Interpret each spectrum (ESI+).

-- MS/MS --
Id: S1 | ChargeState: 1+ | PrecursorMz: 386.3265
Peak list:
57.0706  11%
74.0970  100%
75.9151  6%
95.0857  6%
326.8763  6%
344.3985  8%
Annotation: Peaks explained: 74.0970 C4H12N+, 57.0706 C4H9+. Ion formula C22H44NO4+; adduct and structure open. Estimated probability 0.97. RT 9.5 min.

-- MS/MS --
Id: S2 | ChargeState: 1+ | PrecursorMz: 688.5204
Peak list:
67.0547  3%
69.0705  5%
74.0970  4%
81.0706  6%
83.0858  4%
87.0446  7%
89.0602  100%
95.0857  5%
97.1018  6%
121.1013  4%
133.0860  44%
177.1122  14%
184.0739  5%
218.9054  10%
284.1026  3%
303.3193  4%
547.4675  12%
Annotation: Ion C34H74NO12+, likely [M+NH4]+ of C34H70O12; structure open. Likely class: Organooxygen compounds. Estimated probability 0.95. RT 10.3 min.
Chance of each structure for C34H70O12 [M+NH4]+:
CCCCCCCCCCCCOCCOCCOCCOCCOCCOCCOCCOCCOCCOCCOCCO 50%
none of these 50%

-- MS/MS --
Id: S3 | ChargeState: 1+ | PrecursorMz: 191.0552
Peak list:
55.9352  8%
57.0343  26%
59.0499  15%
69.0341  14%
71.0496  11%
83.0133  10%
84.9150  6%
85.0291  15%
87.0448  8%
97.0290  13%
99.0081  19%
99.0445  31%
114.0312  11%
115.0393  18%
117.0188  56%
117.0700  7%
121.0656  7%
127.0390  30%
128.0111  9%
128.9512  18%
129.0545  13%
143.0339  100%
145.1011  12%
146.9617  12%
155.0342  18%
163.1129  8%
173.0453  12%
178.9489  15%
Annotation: Ion formula C7H11O6+; adduct and structure open. Estimated probability 1.00. RT 0.8 min.
Chance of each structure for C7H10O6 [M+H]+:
COC1=C(O)C(=O)OC1C(O)CO 8%
2-O-methylascorbic acid, COC1=C(O)C(C(O)CO)OC1=O 8%
none of these 84%

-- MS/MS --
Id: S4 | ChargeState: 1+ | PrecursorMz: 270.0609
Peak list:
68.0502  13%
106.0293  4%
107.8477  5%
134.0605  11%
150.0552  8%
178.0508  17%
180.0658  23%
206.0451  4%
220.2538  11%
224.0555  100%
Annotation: Ion C11H12NO7+, likely [M+H]+ of C11H11NO7; structure open. Estimated probability 0.92. RT 1.1 min.

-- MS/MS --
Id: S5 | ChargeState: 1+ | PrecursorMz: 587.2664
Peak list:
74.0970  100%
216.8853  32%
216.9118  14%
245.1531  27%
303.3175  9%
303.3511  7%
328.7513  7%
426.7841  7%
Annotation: No annotation. RT 0.8 min.

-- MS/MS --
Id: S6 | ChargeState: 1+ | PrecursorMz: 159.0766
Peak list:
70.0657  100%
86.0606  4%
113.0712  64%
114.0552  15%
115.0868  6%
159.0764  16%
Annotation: Peaks explained: 115.0868 C5H11N2O+, 114.0552 C5H8NO2+, 113.0712 C5H9N2O+, 70.0657 C4H8N+. Ion formula C6H11N2O3+; adduct and structure open. Likely class: Carboxylic acids and derivatives. Estimated probability 1.00. RT 0.6 min.

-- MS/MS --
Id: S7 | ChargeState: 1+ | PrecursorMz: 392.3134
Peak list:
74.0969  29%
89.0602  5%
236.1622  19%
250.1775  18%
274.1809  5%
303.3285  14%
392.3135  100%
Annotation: Ion formula C22H43NNaO3+; adduct and structure open. This ion alone may not settle the call. Estimated probability 0.91. RT 10.2 min.

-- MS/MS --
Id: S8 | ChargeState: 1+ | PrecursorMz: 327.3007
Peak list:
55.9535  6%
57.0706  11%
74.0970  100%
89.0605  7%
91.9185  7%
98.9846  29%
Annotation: Ion formula C19H39N2O2+; adduct and structure open. Estimated probability 0.99. RT 8.7 min.

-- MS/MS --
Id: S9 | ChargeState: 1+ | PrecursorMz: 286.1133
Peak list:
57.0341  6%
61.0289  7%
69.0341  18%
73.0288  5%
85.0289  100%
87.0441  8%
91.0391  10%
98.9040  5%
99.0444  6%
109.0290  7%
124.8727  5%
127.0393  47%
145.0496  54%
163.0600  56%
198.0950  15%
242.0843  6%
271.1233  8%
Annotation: Ion C9H20NO9+, likely [M+NH4]+ of C9H16O9; structure open. Estimated probability 0.96. RT 0.7 min.

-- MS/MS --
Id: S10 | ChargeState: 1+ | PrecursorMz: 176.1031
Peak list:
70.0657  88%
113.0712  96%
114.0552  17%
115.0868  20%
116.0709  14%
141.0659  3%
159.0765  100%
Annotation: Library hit: Citrulline; C6H13N3O3; [M+H]+; NC(=O)NCCCC(N)C(=O)O. Belongs to Carboxylic acids and derivatives. RT 0.6 min.

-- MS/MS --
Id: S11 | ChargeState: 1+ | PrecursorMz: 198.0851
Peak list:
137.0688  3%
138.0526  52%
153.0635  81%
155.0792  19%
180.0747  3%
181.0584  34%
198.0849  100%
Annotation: Neutral formula C6H13N3O3 ([M+Na]+); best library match Citrulline, SMILES NC(=O)NCCCC(N)C(=O)O. Class: Carboxylic acids and derivatives. RT 0.6 min.

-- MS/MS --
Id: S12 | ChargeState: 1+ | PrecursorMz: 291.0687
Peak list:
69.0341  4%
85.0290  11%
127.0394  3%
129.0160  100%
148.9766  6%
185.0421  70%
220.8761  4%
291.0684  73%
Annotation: Ion C9H16NaO9+, likely [M+Na]+ of C9H16O9; structure open. Estimated probability 0.99. RT 0.7 min.
Chance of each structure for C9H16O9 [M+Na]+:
2-(beta-mannosyl)-glyceric acid, O=C(O)C(CO)OC1OC(CO)C(O)C(O)C1O 16%
beta-mannosylglycerate, O=C(OC1OC(CO)C(O)C(O)C1O)C(O)CO 4%
none of these 80%

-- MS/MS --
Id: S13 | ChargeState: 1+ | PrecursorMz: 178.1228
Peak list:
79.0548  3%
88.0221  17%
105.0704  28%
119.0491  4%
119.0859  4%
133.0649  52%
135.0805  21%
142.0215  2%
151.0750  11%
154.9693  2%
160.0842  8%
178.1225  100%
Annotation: Ion formula C11H16NO+; adduct and structure open. Estimated probability 0.99. RT 5.7 min.

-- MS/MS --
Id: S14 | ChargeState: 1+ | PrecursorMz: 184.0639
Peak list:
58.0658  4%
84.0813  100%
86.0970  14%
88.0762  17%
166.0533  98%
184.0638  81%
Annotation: Ion formula C5H14NO4S+; adduct and structure open. Likely class: Organic sulfonic acids and derivatives. Estimated probability 1.00. RT 0.6 min.

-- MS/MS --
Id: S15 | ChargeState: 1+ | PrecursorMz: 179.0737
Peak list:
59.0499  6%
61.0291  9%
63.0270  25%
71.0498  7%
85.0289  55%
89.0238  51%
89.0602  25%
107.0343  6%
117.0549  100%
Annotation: Ion C7H15O3S+, likely [M]+ of C7H15O3S; structure open. Estimated probability 0.88. RT 0.6 min.
Chance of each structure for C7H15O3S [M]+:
4-dimethylsulfonio-2-methoxybutyrate, COC(CC[S+](C)C)C(=O)O 21%
COC(=O)C(O)CC[S+](C)C (in silico) 16%
none of these 63%

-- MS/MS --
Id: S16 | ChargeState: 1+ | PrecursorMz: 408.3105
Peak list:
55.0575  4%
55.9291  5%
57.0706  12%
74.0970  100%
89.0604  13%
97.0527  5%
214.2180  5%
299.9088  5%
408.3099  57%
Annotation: Peaks explained: 74.0970 C4H12N+, 57.0706 C4H9+. Ion formula C24H42NO4+; adduct and structure open. Estimated probability 0.97. RT 9.6 min.

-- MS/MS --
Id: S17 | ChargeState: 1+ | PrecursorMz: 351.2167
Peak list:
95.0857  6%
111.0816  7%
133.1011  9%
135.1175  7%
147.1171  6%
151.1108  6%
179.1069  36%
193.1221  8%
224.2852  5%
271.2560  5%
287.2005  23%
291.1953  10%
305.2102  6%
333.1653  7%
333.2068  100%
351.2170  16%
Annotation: Ion C20H31O5+, likely [M+H]+ of C20H30O5; structure open. Estimated probability 0.94. RT 6.7 min.

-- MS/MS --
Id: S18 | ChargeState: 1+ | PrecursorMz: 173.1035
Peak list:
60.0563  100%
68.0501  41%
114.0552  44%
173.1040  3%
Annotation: Assigned ions: 114.0552 C5H8NO2+, 68.0501 C4H6N+. Ion C6H13N4O2+, likely [M+H]+ of C6H12N4O2; structure open. Likely class: Carboxylic acids and derivatives. Estimated probability 0.93. RT 0.6 min.
Chance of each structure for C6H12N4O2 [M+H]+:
carnosidine, N=C(N)NCC1CC1(N)C(=O)O 12%
2-amino-5-(diaminomethylideneamino)pent-3-enoic acid, NC(N)=NCC=CC(N)C(=O)O 8%
Enduracididine, NC1=NCC(CC(N)C(=O)O)N1 7%
none of these 73%

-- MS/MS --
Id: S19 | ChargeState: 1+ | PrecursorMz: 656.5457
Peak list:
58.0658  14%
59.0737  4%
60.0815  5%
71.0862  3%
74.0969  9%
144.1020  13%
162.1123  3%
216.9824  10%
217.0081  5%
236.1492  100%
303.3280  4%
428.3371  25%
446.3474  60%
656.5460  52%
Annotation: Level 3: DGTS 28:0 | C38H73NO7 | [M+H]+. RT 10.4 min.

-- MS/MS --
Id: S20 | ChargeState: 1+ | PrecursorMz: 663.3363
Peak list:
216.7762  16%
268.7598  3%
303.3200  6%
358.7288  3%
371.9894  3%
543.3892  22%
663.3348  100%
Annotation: No annotation. RT 9.7 min.

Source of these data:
Source given for the study: environmental samples
Mass spectrometer: Q Exactive HF
Preparation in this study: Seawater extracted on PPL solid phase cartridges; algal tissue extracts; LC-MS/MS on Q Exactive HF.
Sample metadata: setting: kelp forest site 2; material: algal tissue extract
Study: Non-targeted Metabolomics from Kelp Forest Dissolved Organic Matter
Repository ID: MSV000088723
